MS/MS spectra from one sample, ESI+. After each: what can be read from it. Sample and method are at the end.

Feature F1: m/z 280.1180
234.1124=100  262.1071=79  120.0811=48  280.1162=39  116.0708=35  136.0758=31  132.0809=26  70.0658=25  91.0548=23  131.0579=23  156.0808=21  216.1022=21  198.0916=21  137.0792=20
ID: Composition C14H18NO5+; not identified further. Class: Carboxylic acids and derivatives. Estimated probability 0.99. RT 0.5 min.
Fragment ions: 280.1162 = C14H18NO5+ (precursor); 262.1071 = C14H16NO4+ loss of H2O; 234.1124 = C13H16NO3+ loss of CH2O2; 216.1022 = C13H14NO2+ loss of CH2O2 + H2O; 198.0916 = C13H12NO+ loss of CH6O4; 156.0808 = C11H10N+; 136.0758 = C8H10NO+; 132.0809 = C9H10N+; 120.0811 = C8H10N+; 116.0708 = C5H10NO2+; 91.0548 = C7H7+; 70.0658 = C4H8N+

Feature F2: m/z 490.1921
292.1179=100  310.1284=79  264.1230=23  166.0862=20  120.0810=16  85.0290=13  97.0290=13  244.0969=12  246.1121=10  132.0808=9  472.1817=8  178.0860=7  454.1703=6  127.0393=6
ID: Composition C21H32NO12+; not identified further. Class: Carboxylic acids and derivatives. Estimated probability 1.00. RT 0.5 min.
Fragment ions: 472.1817 = C21H30NO11+ loss of H2O; 454.1703 = C21H28NO10+ loss of 2 H2O; 310.1284 = C15H20NO6+; 292.1179 = C15H18NO5+; 264.1230 = C14H18NO4+; 246.1121 = C14H16NO3+; 244.0969 = C14H14NO3+; 178.0860 = C10H12NO2+; 166.0862 = C9H12NO2+; 132.0808 = C9H10N+; 127.0393 = C6H7O3+; 120.0810 = C8H10N+; 97.0290 = C5H5O2+; 85.0290 = C4H5O2+

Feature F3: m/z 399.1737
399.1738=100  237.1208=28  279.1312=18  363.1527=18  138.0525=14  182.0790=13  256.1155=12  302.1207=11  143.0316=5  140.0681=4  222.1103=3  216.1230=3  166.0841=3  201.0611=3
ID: Likely formula C16H28N2O8 ([M+Na]+, ion C16H28N2NaO8+). Class: Carboxylic acids and derivatives. Estimated probability 0.99. RT 0.5 min.
Fragment ions: 399.1738 = C16H28N2NaO8+ (precursor); 302.1207 = C11H21NNaO7+ loss of C5H7NO; 279.1312 = C12H20N2NaO4+; 256.1155 = C10H19NNaO5+; 237.1208 = C10H18N2NaO3+; 222.1103 = C10H17NNaO3+; 216.1230 = C10H18NO4+; 201.0611 = C5H13O8+; 182.0790 = C7H13NNaO3+; 166.0841 = C7H13NNaO2+; 143.0316 = C4H8NaO4+; 140.0681 = C5H11NNaO2+; 138.0525 = C5H9NNaO2+

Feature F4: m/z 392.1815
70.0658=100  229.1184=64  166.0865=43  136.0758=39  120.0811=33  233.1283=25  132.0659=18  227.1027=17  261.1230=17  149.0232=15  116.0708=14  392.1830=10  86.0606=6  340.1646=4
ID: Likely formula C19H25N3O6 ([M+H]+, ion C19H26N3O6+). Class: Carboxylic acids and derivatives. Estimated probability 0.99. RT 0.5 min.
Fragment ions: 392.1830 = C19H26N3O6+ (precursor); 261.1230 = C14H17N2O3+; 233.1283 = C13H17N2O2+; 229.1184 = C10H17N2O4+; 227.1027 = C10H15N2O4+; 166.0865 = C9H12NO2+; 149.0232 = C8H5O3+; 136.0758 = C8H10NO+; 132.0659 = C5H10NO3+; 120.0811 = C8H10N+; 116.0708 = C5H10NO2+; 86.0606 = C4H8NO+; 70.0658 = C4H8N+
Chance of each structure for C19H25N3O6 [M+H]+: NC(Cc1ccc(O)cc1)C(=O)N1CCCC1C(=O)N1CC(O)CC1C(=O)O (in silico): 19%; none of these: 81%

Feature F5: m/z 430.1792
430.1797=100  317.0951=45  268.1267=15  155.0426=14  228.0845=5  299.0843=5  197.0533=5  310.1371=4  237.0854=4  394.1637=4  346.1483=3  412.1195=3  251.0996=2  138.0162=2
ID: Likely formula C16H29N3O9 ([M+Na]+, ion C16H29N3NaO9+). Another ion of the same compound would help confirm this. Estimated probability 0.91. RT 0.5 min.
Fragment ions: 430.1797 = C16H29N3NaO9+ (precursor); 346.1483 = C13H25NNaO8+ loss of C3H4N2O; 317.0951 = C10H18N2NaO8+; 310.1371 = C12H21N3NaO5+; 299.0843 = C10H16N2NaO7+; 268.1267 = C10H19N3NaO4+; 251.0996 = C10H16N2NaO4+; 237.0854 = C9H14N2NaO4+; 228.0845 = C8H15NNaO5+; 197.0533 = C6H10N2NaO4+; 155.0426 = C4H8N2NaO3+; 138.0162 = C4H5NNaO3+

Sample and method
Source given for the study: Homo sapiens
Acquired on: Q Exactive
Study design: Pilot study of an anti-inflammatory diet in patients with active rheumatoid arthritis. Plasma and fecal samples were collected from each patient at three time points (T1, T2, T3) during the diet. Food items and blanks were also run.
This injection: extract: methanol-water (1:1); method: C18 reverse phase, ESI positive, Q Exactive
Data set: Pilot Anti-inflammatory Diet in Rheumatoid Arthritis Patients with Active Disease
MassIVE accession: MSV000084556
